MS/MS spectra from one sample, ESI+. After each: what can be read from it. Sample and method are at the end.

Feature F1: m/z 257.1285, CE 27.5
- 67.0552 = 64 = C5H7+
- 92.0500 = 82 = C6H6N+
- 98.9758 = 157
- 116.9863 = 118
- 122.0602 = 59 = C7H8NO+
- 131.0859 = 74 = C10H11+
- 134.9966 = 72
- 164.0709 = 66 = C9H10NO2+ (loss of C6H7N)
- 169.0887 = 61 = C12H11N+•
- 184.1121 = 91 = C13H14N+ (loss of C2H3NO2)
- 185.1073 = 64 = C12H13N2+ (loss of C3H4O2)
- 186.1149 = 106 = C12H14N2+•
- 197.0834 = 98 = C13H11NO+•
- 199.0859 = 96
- 200.0942 = 159 = C12H12N2O+•
- 201.1388 = 166 = C13H17N2+ (loss of C2O2)
- 212.1070 = 178 = C14H14NO+ (loss of CH3NO)
- 213.0666 = 103 = C12H9N2O2+ (loss of C3H8)
- 213.1017 = 118
- 214.1085 = 121
- 227.0811 = 118 = C13H11N2O2+ (loss of C2H6)
- 228.0886 = 242
- 229.0981 = 246 = C13H13N2O2+ (loss of C2H4)
- 229.1334 = 568 = C14H17N2O+ (loss of CO)
- 240.1020 = 59 = C15H14NO2+ (loss of NH3)
- 241.0968 = 207 = C14H13N2O2+ (loss of CH4)
- 242.1048 = 362 = C14H14N2O2+•
- 257.1285 = 999 = precursor
-> The ion is C15H17N2O2+.

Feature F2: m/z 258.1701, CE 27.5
- 56.0503 = 12
- 57.0344 = 10
- 58.0660 = 11
- 70.0660 = 30
- 72.0816 = 999 = C4H10N+
- 81.0706 = 11
- 84.0815 = 17
- 95.0862 = 21
- 101.0237 = 17
- 110.0969 = 21
- 124.1122 = 25
- 240.1600 = 42 = C13H22NO3+ (loss of H2O)
- 258.1701 = 827 = precursor
-> The ion is C13H24NO4+.

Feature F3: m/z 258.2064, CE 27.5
- 55.0551 = 32 = C4H7+
- 56.0504 = 6
- 58.0660 = 40 = C3H8N+
- 67.0550 = 37 = C5H7+
- 69.0707 = 32 = C5H9+
- 70.0659 = 160 = C4H8N+
- 71.0498 = 7
- 79.0549 = 21
- 81.0706 = 100 = C6H9+
- 82.0657 = 7
- 83.0860 = 15
- 84.0449 = 6
- 84.0813 = 7
- 93.0704 = 18
- 95.0861 = 79 = C7H11+
- 96.0812 = 13
- 98.0967 = 11
- 105.0701 = 9
- 107.0860 = 15
- 109.1017 = 15
- 119.0855 = 8
- 121.1014 = 14
- 123.1170 = 9
- 140.1070 = 7
- 222.1853 = 188 = C14H24NO+ (loss of 2 H2O)
- 240.1958 = 540 = C14H26NO2+ (loss of H2O)
- 241.1995 = 17
- 258.2064 = 999 = precursor
-> Likely formula C14H27NO3 ([M+H]+, ion C14H28NO3+). Likely class: Fatty Acyls.
Possible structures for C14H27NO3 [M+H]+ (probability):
CC1NC(CCCCCCCC(=O)O)CCC1O (0.46)
other (0.54)

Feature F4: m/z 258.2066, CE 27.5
- 55.0552 = 20 = C4H7+
- 56.0503 = 41 = C3H6N+
- 58.0660 = 49 = C3H8N+
- 67.0551 = 42 = C5H7+
- 69.0706 = 19 = C5H9+
- 70.0660 = 51 = C4H8N+
- 71.0499 = 14
- 71.0738 = 10
- 72.0815 = 43 = C4H10N+
- 79.0552 = 11
- 81.0706 = 43 = C6H9+
- 84.0815 = 61 = C5H10N+
- 88.0762 = 22 = C4H10NO+
- 93.0704 = 12
- 95.0861 = 24 = C7H11+
- 96.0816 = 17
- 97.0893 = 9
- 98.0968 = 30 = C6H12N+
- 98.9759 = 11
- 105.0701 = 11
- 107.0861 = 12
- 109.1017 = 20 = C8H13+
- 110.0970 = 9
- 116.9863 = 10
- 222.1853 = 36 = C14H24NO+ (loss of 2 H2O)
- 240.1959 = 448 = C14H26NO2+ (loss of H2O)
- 241.1991 = 15
- 258.2065 = 999 = precursor
-> Likely formula C14H27NO3 ([M+H]+, ion C14H28NO3+).
Possible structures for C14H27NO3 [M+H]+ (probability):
CC1NC(CCCCCCCC(=O)O)CCC1O (0.46)
other (0.54)

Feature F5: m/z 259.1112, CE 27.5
- 55.0188 = 140 = C3H3O+
- 55.0551 = 138 = C4H7+
- 56.0504 = 146 = C3H6N+
- 58.9958 = 141 = C2H3S+
- 69.0343 = 238 = C4H5O+
- 79.0549 = 585 = C6H7+
- 81.0706 = 359 = C6H9+
- 82.0657 = 126 = C5H8N+
- 84.0451 = 139 = C4H6NO+
- 85.0113 = 999 = C4H5S+
- 86.0065 = 302 = C3H4NS+
- 86.0971 = 135 = C5H12N+
- 87.0447 = 86 = C4H7O2+
- 94.0658 = 103 = C6H8N+
- 96.0813 = 150 = C6H10N+
- 97.0290 = 216 = C5H5O2+
- 98.0969 = 355 = C6H12N+
- 110.0968 = 149 = C7H12N+
- 112.0397 = 128 = C5H6NO2+
- 113.0423 = 982 = C6H9S+
- 116.0167 = 207 = C4H6NOS+
- 122.0967 = 146 = C8H12N+
- 130.0500 = 440 = C5H8NO3+
- 156.0842 = 758 = C8H14NS+
- 156.1019 = 418 = C8H14NO2+
- 177.0329 = 98 = C5H9N2O3S+ (loss of C6H10)
- 242.0844 = 137 = C11H16NO3S+ (loss of NH3)
- 259.1111 = 556 = precursor
-> Likely formula C11H18N2O3S ([M+H]+, ion C11H19N2O3S+).

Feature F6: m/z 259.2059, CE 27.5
- 55.0552 = 102 = C4H7+
- 69.0707 = 362 = C5H9+
- 71.0501 = 188 = C4H7O+
- 81.0706 = 177 = C6H9+
- 85.0656 = 201 = C5H9O+
- 93.0705 = 138 = C7H9+
- 95.0862 = 218 = C7H11+
- 105.0704 = 227 = C8H9+
- 107.0860 = 192 = C8H11+
- 109.1016 = 123 = C8H13+
- 119.0859 = 418 = C9H11+
- 121.1019 = 107 = C9H13+
- 123.1171 = 214 = C9H15+
- 131.0857 = 159 = C10H11+
- 133.1013 = 337 = C10H13+
- 145.1013 = 299 = C11H13+
- 147.1170 = 165 = C11H15+
- 157.1014 = 148 = C12H13+
- 159.1171 = 292 = C12H15+
- 161.1326 = 320 = C12H17+ (loss of C6H10O)
- 171.1169 = 137 = C13H15+ (loss of C5H12O)
- 173.1325 = 119 = C13H17+ (loss of C5H10O)
- 175.1483 = 835 = C13H19+ (loss of C5H8O)
- 185.1327 = 139 = C14H17+ (loss of C4H10O)
- 201.1640 = 229 = C15H21+ (loss of C3H6O)
- 203.1430 = 108 = C14H19O+ (loss of C4H8)
- 241.1949 = 163 = C18H25+ (loss of H2O)
- 259.2060 = 999 = precursor
-> The ion is C18H27O+. Likely class: Prenol lipids.

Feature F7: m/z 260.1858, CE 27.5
- 55.0188 = 57 = C3H3O+
- 56.0504 = 156 = C3H6N+
- 57.0342 = 45 = C3H5O+
- 58.0660 = 335 = C3H8N+
- 71.0499 = 54 = C4H7O+
- 79.0549 = 100 = C6H7+
- 81.0706 = 500 = C6H9+
- 84.0814 = 114 = C5H10N+
- 87.0447 = 288 = C4H7O2+
- 91.0550 = 52 = C7H7+
- 93.0707 = 50 = C7H9+
- 95.0861 = 40 = C7H11+
- 97.0654 = 55 = C6H9O+
- 105.0704 = 71 = C8H9+
- 110.0966 = 46 = C7H12N+
- 111.0808 = 38
- 115.0393 = 129 = C5H7O3+
- 119.0856 = 54 = C9H11+
- 133.1013 = 81 = C10H13+
- 147.1170 = 66 = C11H15+
- 151.1121 = 40 = C10H15O+
- 165.1280 = 40 = C11H17O+ (loss of C2H9NO3)
- 175.1120 = 65 = C12H15O+ (loss of CH11NO3)
- 193.1225 = 85 = C12H17O2+ (loss of CH9NO2)
- 211.1329 = 59 = C12H19O3+ (loss of CH7NO)
- 224.1647 = 114 = C13H22NO2+ (loss of 2 H2O)
- 242.1752 = 999 = C13H24NO3+ (loss of H2O)
- 260.1857 = 808 = precursor
-> The ion is C13H26NO4+.

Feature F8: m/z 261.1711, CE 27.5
- 60.0565 = 21
- 72.0816 = 131 = C4H10N+
- 84.0814 = 10
- 86.0971 = 62
- 89.1079 = 10
- 97.0765 = 34
- 103.0546 = 270 = C8H7+
- 114.1029 = 342 = C5H12N3+
- 115.0870 = 46 = C5H11N2O+
- 120.0810 = 46
- 131.0492 = 999 = C9H7O+
- 131.1292 = 10 = C5H15N4+
- 132.0525 = 22
- 201.1387 = 128 = C13H17N2+ (loss of CH4N2O)
- 202.1226 = 146 = C13H16NO+ (loss of CH5N3)
- 219.1492 = 13 = C13H19N2O+ (loss of CH2N2)
- 244.1445 = 155 = C14H18N3O+ (loss of NH3)
- 261.1710 = 536 = precursor
-> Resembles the [M+H]+ spectrum of Coumaroyl agmatine (NC(N)=NCCCCNC(=O)C=Cc1ccc(O)cc1, m/z 277.1659); the precursor differs by -O. 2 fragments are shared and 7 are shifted. Likely C14H20N4O, observed as [M+H]+. Suggests one oxygen fewer (a deoxy form). Treat the relationship as a lead only. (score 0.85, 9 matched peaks).

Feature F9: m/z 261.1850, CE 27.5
- 55.0551 = 231 = C4H7+
- 67.0551 = 96 = C5H7+
- 69.0707 = 117 = C5H9+
- 79.0550 = 131 = C6H7+
- 81.0706 = 378 = C6H9+
- 91.0548 = 175 = C7H7+
- 93.0705 = 250 = C7H9+
- 95.0861 = 186 = C7H11+
- 99.0446 = 86 = C5H7O2+
- 101.0603 = 85 = C5H9O2+
- 105.0703 = 967 = C8H9+
- 107.0860 = 233 = C8H11+
- 109.1016 = 95 = C8H13+
- 119.0859 = 881 = C9H11+
- 121.1015 = 343 = C9H13+
- 131.0858 = 141 = C10H11+
- 133.1014 = 142 = C10H13+
- 143.0857 = 69 = C11H11+
- 145.1012 = 400 = C11H13+
- 147.1169 = 782 = C11H15+
- 157.1014 = 71 = C12H13+
- 159.1169 = 171 = C12H15+
- 161.1324 = 128 = C12H17+
- 169.1014 = 120
- 201.1638 = 164 = C15H21+ (loss of C2H4O2)
- 225.1637 = 164 = C17H21+ (loss of 2 H2O)
- 243.1745 = 129 = C17H23O+ (loss of H2O)
- 261.1851 = 999 = precursor
-> The ion is C17H25O2+.

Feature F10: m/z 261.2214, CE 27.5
- 55.0551 = 151 = C4H7+
- 67.0551 = 425 = C5H7+
- 69.0707 = 115 = C5H9+
- 79.0549 = 581 = C6H7+
- 81.0706 = 500 = C6H9+
- 83.0861 = 68 = C6H11+
- 91.0549 = 301 = C7H7+
- 93.0704 = 764 = C7H9+
- 95.0861 = 361 = C7H11+
- 105.0704 = 217 = C8H9+
- 107.0860 = 462 = C8H11+
- 109.1016 = 135 = C8H13+
- 117.0703 = 82 = C9H9+
- 119.0858 = 152 = C9H11+
- 121.1015 = 420 = C9H13+
- 131.0858 = 154 = C10H11+
- 133.1013 = 130 = C10H13+
- 135.1169 = 350 = C10H15+
- 145.1012 = 131 = C11H13+
- 147.1168 = 106 = C11H15+
- 149.1326 = 270 = C11H17+
- 159.1170 = 113 = C12H15+
- 161.1326 = 88 = C12H17+
- 163.1482 = 162 = C12H19+ (loss of C6H10O)
- 173.1326 = 117 = C13H17+ (loss of C5H12O)
- 187.1483 = 69 = C14H19+ (loss of C4H10O)
- 243.2110 = 263 = C18H27+ (loss of H2O)
- 261.2215 = 999 = precursor
-> The ion is C18H29O+.

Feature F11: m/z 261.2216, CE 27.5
- 55.0552 = 148 = C4H7+
- 67.0551 = 444 = C5H7+
- 69.0708 = 121 = C5H9+
- 79.0550 = 579 = C6H7+
- 81.0707 = 503 = C6H9+
- 83.0862 = 69 = C6H11+
- 91.0549 = 323 = C7H7+
- 93.0706 = 772 = C7H9+
- 95.0862 = 364 = C7H11+
- 105.0704 = 200 = C8H9+
- 107.0860 = 491 = C8H11+
- 109.1018 = 161 = C8H13+
- 117.0703 = 69 = C9H9+
- 119.0860 = 170 = C9H11+
- 121.1016 = 454 = C9H13+
- 131.0858 = 161 = C10H11+
- 133.1016 = 126 = C10H13+
- 135.1171 = 352 = C10H15+
- 145.1013 = 133 = C11H13+
- 147.1171 = 112 = C11H15+
- 149.1327 = 277 = C11H17+
- 159.1173 = 108 = C12H15+
- 161.1329 = 111 = C12H17+
- 163.1483 = 175 = C12H19+ (loss of C6H10O)
- 173.1327 = 100 = C13H17+ (loss of C5H12O)
- 187.1483 = 66 = C14H19+ (loss of C4H10O)
- 243.2110 = 279 = C18H27+ (loss of H2O)
- 261.2216 = 999 = precursor
-> The ion is C18H29O+.

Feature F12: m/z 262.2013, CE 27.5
- 55.0551 = 34 = C4H7+
- 56.0504 = 48 = C3H6N+
- 57.0344 = 58 = C3H5O+
- 58.0660 = 360 = C3H8N+
- 67.0551 = 68 = C5H7+
- 69.0708 = 39 = C5H9+
- 70.0659 = 52 = C4H8N+
- 71.0499 = 44 = C4H7O+
- 72.0815 = 47 = C4H10N+
- 79.0550 = 58 = C6H7+
- 81.0706 = 163 = C6H9+
- 84.0815 = 207 = C5H10N+
- 91.0549 = 41 = C7H7+
- 93.0705 = 129 = C7H9+
- 95.0861 = 150 = C7H11+
- 96.0814 = 29 = C6H10N+
- 97.0652 = 30 = C6H9O+
- 98.0969 = 38 = C6H12N+
- 107.0859 = 42 = C8H11+
- 119.0858 = 30 = C9H11+
- 121.1014 = 35 = C9H13+
- 135.1169 = 68 = C10H15+
- 159.1172 = 25 = C12H15+
- 177.1275 = 43 = C12H17O+ (loss of CH11NO3)
- 208.1694 = 78 = C13H22NO+ (loss of 3 H2O)
- 226.1802 = 519 = C13H24NO2+ (loss of 2 H2O)
- 244.1908 = 443 = C13H26NO3+ (loss of H2O)
- 262.2014 = 999 = precursor
-> Likely formula C13H27NO4 ([M+H]+, ion C13H28NO4+).
